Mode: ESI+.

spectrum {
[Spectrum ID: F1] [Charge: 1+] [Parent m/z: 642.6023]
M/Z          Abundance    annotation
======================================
313.274      8            C19H37O3+
341.306      16           C21H41O3+
369.337      10           C23H45O3+
607.566      100          C39H75O4+
625.582      2
642.602      19           C39H80NO5+ precursor
}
Ion C39H80NO5+, likely [M+NH4]+ of C39H76O5; structure open. Class: Glycerolipids. RT = 8.9 min

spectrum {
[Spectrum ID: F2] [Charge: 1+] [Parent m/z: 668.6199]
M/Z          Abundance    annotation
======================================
311.258      18           C19H35O3+
339.288      19           C21H39O3+
369.336      21           C23H45O3+
397.366      26           C25H49O3+
633.581      100          C41H77O4+
651.587      6
668.616      45           C41H82NO5+ precursor
}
DG 38:1, C41H78O5, [M+NH4]+; diacylglycerol by its class-specific fragments. RT = 9.0 min

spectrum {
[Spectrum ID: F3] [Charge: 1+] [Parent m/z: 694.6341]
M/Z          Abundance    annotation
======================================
311.258      7            C19H35O3+
337.273      39           C21H37O3+
339.287      4
395.355      4
397.367      56           C25H49O3+
423.384      8            C27H51O3+
579.534      41           C37H71O4+
659.595      100          C43H79O4+
677.598      7
694.633      73           C43H84NO5+ precursor
}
Head-group and chain ions give diacylglycerol: DG 18:2_22:0, C43H80O5, [M+NH4]+. Chain lengths come from the fragments; sn-positions and double-bond positions are open. RT = 9.0 min

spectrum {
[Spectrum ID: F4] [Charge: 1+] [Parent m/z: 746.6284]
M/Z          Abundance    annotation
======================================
208.204      3
311.257      5            C19H35O3+
475.380      4            C30H51O4+
503.407      6            C32H55O4+
505.424      29           C32H57O4+
517.425      22           C33H57O4+
545.453      15           C35H61O4+
605.546      18
728.688      17
746.629      100          C46H84NO6+ precursor
}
Lipid: TG 43:4 (C46H80O6, [M+NH4]+). RT = 9.0 min

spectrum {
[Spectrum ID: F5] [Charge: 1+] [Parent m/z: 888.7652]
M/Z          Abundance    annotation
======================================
571.468      7            C37H63O4+
573.489      8            C37H65O4+
575.502      20           C37H67O4+
589.479      20           C37H65O5+
591.497      6            C37H67O5+
599.500      8            C39H67O4+
617.512      23           C39H69O5+
853.729      55           C55H97O6+
871.733      8            C55H99O7+
888.763      100          C55H102NO7+ precursor
}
Ion C55H102NO7+, likely [M+NH4]+ of C55H98O7; structure open. Class: Glycerolipids. RT = 9.0 min

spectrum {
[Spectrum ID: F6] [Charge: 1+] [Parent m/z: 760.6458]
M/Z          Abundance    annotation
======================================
189.163      5            C14H21+
283.227      7            C17H31O3+
311.258      12           C19H35O3+
463.378      5            C29H51O4+
489.393      34           C31H53O4+
517.424      56           C33H57O4+
519.439      100          C33H59O4+
545.457      14           C35H61O4+
743.618      11           C47H83O6+
760.643      62           C47H86NO6+ precursor
}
Level 3: TG 44:4 | C47H82O6 | [M+NH4]+. Sum composition; the individual chains are not resolved. RT = 9.1 min

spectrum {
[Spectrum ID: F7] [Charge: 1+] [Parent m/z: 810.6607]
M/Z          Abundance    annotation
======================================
283.227      4            C17H31O3+
285.221      2            C20H29O+
489.392      3            C31H53O4+
491.409      20           C31H55O4+
539.410      3            C35H55O4+
567.441      15           C37H59O4+
569.456      5            C37H61O4+
595.471      7            C39H63O4+
793.630      6            C51H85O6+
810.660      100          C51H88NO6+ precursor
}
[M+NH4]+ of TG 48:7, C51H84O6 (rule-based lipid annotation). Only the total of carbons and double bonds is known. RT = 9.1 min

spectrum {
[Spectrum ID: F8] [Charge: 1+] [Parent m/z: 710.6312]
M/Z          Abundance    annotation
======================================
183.173      2
437.363      10           C27H49O4+
439.378      54           C27H51O4+
465.394      21           C29H53O4+
467.409      16           C29H55O4+
493.425      100          C31H57O4+
521.455      15           C33H61O4+
549.488      11           C35H65O4+
693.604      2
710.629      92           C43H84NO6+ precursor
}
Level 3: TG 40:1 | C43H80O6 | [M+NH4]+. RT = 9.1 min

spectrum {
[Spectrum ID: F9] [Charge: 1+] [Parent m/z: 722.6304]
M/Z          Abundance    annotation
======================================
423.348      3            C26H47O4+
449.361      4            C28H49O4+
451.375      13           C28H51O4+
477.392      10           C30H53O4+
479.409      14           C30H55O4+
493.425      30           C31H57O4+
505.424      9            C32H57O4+
521.455      56           C33H61O4+
705.705      2
722.627      100          C44H84NO6+ precursor
}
triacylglycerol; TG 41:2; C44H80O6; [M+NH4]+. Only the total of carbons and double bonds is known. RT = 9.1 min

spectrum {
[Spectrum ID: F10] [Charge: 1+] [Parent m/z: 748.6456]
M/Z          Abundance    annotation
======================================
237.221      3
283.226      2
311.257      5            C19H35O3+
477.393      60           C30H53O4+
505.425      19           C32H57O4+
507.441      5            C32H59O4+
519.440      45           C33H59O4+
547.472      100          C35H63O4+
731.618      4            C46H83O6+
748.644      70           C46H86NO6+ precursor
}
triacylglycerol; TG 43:3; C46H82O6; [M+NH4]+. RT = 9.2 min

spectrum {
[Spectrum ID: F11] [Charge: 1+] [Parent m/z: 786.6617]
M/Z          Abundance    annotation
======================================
311.258      8            C19H35O3+
489.394      12           C31H53O4+
491.409      7            C31H55O4+
515.410      35           C33H55O4+
543.441      46           C35H59O4+
545.456      73           C35H61O4+
547.472      54           C35H63O4+
571.472      8            C37H63O4+
769.635      19           C49H85O6+
786.659      100          C49H88NO6+ precursor
}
[M+NH4]+ of TG 46:5, C49H84O6 (rule-based lipid annotation). RT = 9.2 min

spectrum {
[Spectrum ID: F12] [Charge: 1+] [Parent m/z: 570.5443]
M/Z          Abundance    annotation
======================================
71.051       9
89.060       21
129.091      5            C7H13O2+
147.102      37           C7H15O3+
157.084      3
165.084      2
175.097      56           C8H15O4+
223.088      2
553.520      10           C35H69O4+
570.546      100          C35H72NO4+ precursor
}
Ion C35H72NO4+; neutral C35H68O4, RDBE 2; structure open. RT = 9.2 min

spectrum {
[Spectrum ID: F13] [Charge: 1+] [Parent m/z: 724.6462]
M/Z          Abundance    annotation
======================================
453.393      28           C28H53O4+
465.392      8            C29H53O4+
479.407      10           C30H55O4+
481.424      14           C30H57O4+
493.422      23           C31H57O4+
507.439      29           C32H59O4+
521.457      9            C33H61O4+
549.489      7            C35H65O4+
664.454      7
724.646      100          C44H86NO6+ precursor
}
Lipid: TG 41:1 (C44H82O6, [M+NH4]+). RT = 9.3 min

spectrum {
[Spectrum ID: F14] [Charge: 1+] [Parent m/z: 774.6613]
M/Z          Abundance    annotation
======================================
477.392      7            C30H53O4+
503.410      11           C32H55O4+
517.425      5            C33H57O4+
519.442      3            C33H59O4+
531.442      10           C34H59O4+
533.455      15           C34H61O4+
545.457      22           C35H61O4+
547.469      8            C35H63O4+
573.489      27           C37H65O4+
774.660      100          C48H88NO6+ precursor
}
triacylglycerol; TG 45:4; C48H84O6; [M+NH4]+. Sum composition; the individual chains are not resolved. RT = 9.3 min

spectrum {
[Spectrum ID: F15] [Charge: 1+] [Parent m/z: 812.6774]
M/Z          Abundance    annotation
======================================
491.410      22           C31H55O4+
493.425      30           C31H57O4+
541.426      21           C35H57O4+
547.473      15           C35H63O4+
569.457      16           C37H61O4+
571.473      13           C37H63O4+
595.472      9            C39H63O4+
597.488      8            C39H65O4+
795.650      16           C51H87O6+
812.676      100          C51H90NO6+ precursor
}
Level 3: TG 48:6 | C51H86O6 | [M+NH4]+. Only the total of carbons and double bonds is known. RT = 9.3 min

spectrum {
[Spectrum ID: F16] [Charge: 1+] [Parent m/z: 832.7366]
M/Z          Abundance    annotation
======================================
88.113       16
311.258      2
533.421      3
543.441      1
547.473      23           C35H63O4+
549.488      2
561.453      5            C35H61O5+
573.489      4            C37H65O4+
575.504      100          C37H67O4+
815.676      5
}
Ion formula C52H98NO6+; adduct and structure open. Class: Glycerolipids. RT = 9.3 min

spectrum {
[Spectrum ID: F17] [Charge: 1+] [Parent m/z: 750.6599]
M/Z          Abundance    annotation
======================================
479.410      49           C30H55O4+
491.408      6            C31H55O4+
493.426      8            C31H57O4+
507.442      60           C32H59O4+
519.442      25           C33H59O4+
521.457      5            C33H61O4+
533.457      8            C34H61O4+
535.472      8            C34H63O4+
547.473      17           C35H63O4+
750.659      100          C46H88NO6+ precursor
}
[M+NH4]+ of TG 43:2, C46H84O6 (rule-based lipid annotation). RT = 9.4 min

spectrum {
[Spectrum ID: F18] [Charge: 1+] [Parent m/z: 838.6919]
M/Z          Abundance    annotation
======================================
267.210      4            C20H27+
285.221      6            C20H29O+
311.258      15           C19H35O3+
517.424      24           C33H57O4+
519.440      50           C33H59O4+
567.440      23           C37H59O4+
595.472      33           C39H63O4+
597.487      24           C39H65O4+
821.665      18           C53H89O6+
838.690      100          C53H92NO6+ precursor
}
Lipid: TG 50:7 (C53H88O6, [M+NH4]+). Sum composition; the individual chains are not resolved. RT = 9.4 min

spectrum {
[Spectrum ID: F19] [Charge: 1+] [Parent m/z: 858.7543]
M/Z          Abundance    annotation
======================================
88.113       12
547.472      5            C35H63O4+
549.487      6            C35H65O4+
573.489      5            C37H65O4+
575.504      15           C37H67O4+
587.470      2            C37H63O5+
601.520      4            C39H69O4+
603.539      2            C39H71O4+
841.693      5
858.742      100
}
Ion formula C54H100NO6+; adduct and structure open. Class: Glycerolipids. RT = 9.5 min

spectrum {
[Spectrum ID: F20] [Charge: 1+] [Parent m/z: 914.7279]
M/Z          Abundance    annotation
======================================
277.216      2            C18H29O2+
595.470      15           C39H63O4+
601.521      5            C39H69O4+
603.535      5            C39H71O4+
615.500      20           C39H67O5+
617.512      4            C39H69O5+
643.471      2            C43H63O4+
879.739      2
897.751      26
914.733      100          C59H96NO6+ precursor
}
[M+NH4]+ of TG 56:11, C59H92O6 (rule-based lipid annotation). Sum composition; the individual chains are not resolved. RT = 9.5 min

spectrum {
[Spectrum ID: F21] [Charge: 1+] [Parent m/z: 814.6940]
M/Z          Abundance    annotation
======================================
493.425      37           C31H57O4+
517.425      32           C33H57O4+
519.441      23           C33H59O4+
543.440      67           C35H59O4+
547.472      41           C35H63O4+
571.472      42           C37H63O4+
573.487      100          C37H65O4+
575.503      36           C37H67O4+
797.668      35           C51H89O6+
814.692      93           C51H92NO6+ precursor
}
Lipid: TG 48:5 (C51H88O6, [M+NH4]+). RT = 9.5 min

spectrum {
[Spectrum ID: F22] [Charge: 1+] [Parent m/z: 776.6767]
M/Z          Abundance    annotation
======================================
477.395      15           C30H53O4+
479.408      5            C30H55O4+
503.409      7            C32H55O4+
505.426      33           C32H57O4+
519.443      8            C33H59O4+
533.458      18           C34H61O4+
535.473      6            C34H63O4+
547.474      50           C35H63O4+
575.505      68           C37H67O4+
776.677      100          C48H90NO6+ precursor
}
[M+NH4]+ of TG 45:3, C48H86O6 (rule-based lipid annotation). Sum composition; the individual chains are not resolved. RT = 9.5 min

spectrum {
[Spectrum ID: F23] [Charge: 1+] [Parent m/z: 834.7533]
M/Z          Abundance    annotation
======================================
88.113       21
313.275      3
535.437      3
547.469      10           C35H63O4+
549.489      46           C35H65O4+
561.451      6
563.466      4            C35H63O5+
575.504      48           C37H67O4+
577.520      100          C37H69O4+
817.687      5
}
Ion formula C52H100NO6+; adduct and structure open. Class: Glycerolipids. RT = 9.6 min

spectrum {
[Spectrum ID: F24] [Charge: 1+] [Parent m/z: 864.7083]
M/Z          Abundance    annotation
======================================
519.441      33           C33H59O4+
549.486      40           C35H65O4+
565.481      25           C35H65O5+
573.487      22           C37H65O4+
575.507      16
577.521      48           C37H69O4+
591.500      100          C37H67O5+
593.512      22           C37H69O5+
621.487      26           C41H65O4+
847.735      46
}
Level 3: TG 52:8 | C55H90O6 | [M+NH4]+. RT = 9.6 min

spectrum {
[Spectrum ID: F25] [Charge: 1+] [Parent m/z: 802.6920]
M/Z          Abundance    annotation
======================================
503.411      8            C32H55O4+
505.426      14           C32H57O4+
531.442      15           C34H59O4+
547.471      11           C35H63O4+
559.472      5            C36H63O4+
561.488      14           C36H65O4+
573.489      38           C37H65O4+
575.504      4            C37H67O4+
601.521      25           C39H69O4+
802.693      100          C50H92NO6+ precursor
}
Level 3: TG 47:4 | C50H88O6 | [M+NH4]+. Only the total of carbons and double bonds is known. RT = 9.6 min

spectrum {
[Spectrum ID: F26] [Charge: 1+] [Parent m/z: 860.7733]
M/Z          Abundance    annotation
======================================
88.113       56
547.472      2            C35H63O4+
549.487      6            C35H65O4+
561.446      5
575.504      48           C37H67O4+
589.482      2            C37H65O5+
601.521      4            C39H69O4+
603.535      53           C39H71O4+
843.709      5
860.762      100          C54H102NO6+ precursor
}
Ion formula C54H102NO6+; adduct and structure open. Class: Glycerolipids. RT = 9.6 min

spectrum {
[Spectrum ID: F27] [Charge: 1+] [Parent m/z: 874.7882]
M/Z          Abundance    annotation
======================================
60.082       1
100.111      1
102.128      41
184.073      3
185.075      1
575.506      2            C37H67O4+
603.532      2
619.465      1
857.762      1
874.778      100          C55H104NO6+ precursor
}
Ion formula C55H104NO6+; adduct and structure open. Class: Glycerolipids. RT = 9.6 min

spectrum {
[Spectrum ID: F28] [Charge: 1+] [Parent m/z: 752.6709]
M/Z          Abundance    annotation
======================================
479.410      22           C30H55O4+
481.427      20           C30H57O4+
493.426      11           C31H57O4+
507.440      11           C32H59O4+
509.458      22           C32H61O4+
521.456      11           C33H61O4+
535.476      13           C34H63O4+
537.492      3
549.491      11           C35H65O4+
752.676      100          C46H90NO6+ precursor
}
Ion C46H90NO6+, likely [M+NH4]+ of C46H86O6; structure open. Class: Glycerolipids. RT = 9.7 min

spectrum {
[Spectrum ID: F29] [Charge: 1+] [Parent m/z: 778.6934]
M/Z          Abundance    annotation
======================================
479.411      12           C30H55O4+
493.427      8            C31H57O4+
505.427      8            C32H57O4+
507.442      100          C32H59O4+
519.442      32           C33H59O4+
535.473      60           C34H63O4+
547.473      48           C35H63O4+
561.489      10           C36H65O4+
575.505      10           C37H67O4+
778.693      90           C48H92NO6+ precursor
}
triacylglycerol; TG 45:2; C48H88O6; [M+NH4]+. Sum composition; the individual chains are not resolved. RT = 9.7 min

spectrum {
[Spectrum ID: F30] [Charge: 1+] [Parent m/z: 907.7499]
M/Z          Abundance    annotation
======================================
59.063       3
547.476      1
548.473      1
575.503      2
576.505      2
578.523      2
822.672      13           C56H88NO3+
847.678      5            C55H91O6+
849.693      5            C55H93O6+
907.752      100          C57H99N2O6+ precursor
}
Ion formula C57H99N2O6+; adduct and structure open. This ion alone may not settle the call. RT = 9.7 min

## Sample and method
Organism or sample type: Aedes albopictus
Material: eggs
Method: QTOF positive mode
Time: 11 days post-oviposition
Treatment: long day photoperiod (16h light:8h dark), non-diapause
Data set: Metabolomics Workbench ST000722 - GNPS - Metabolomics of Diapause in Aedes albopictus
MassIVE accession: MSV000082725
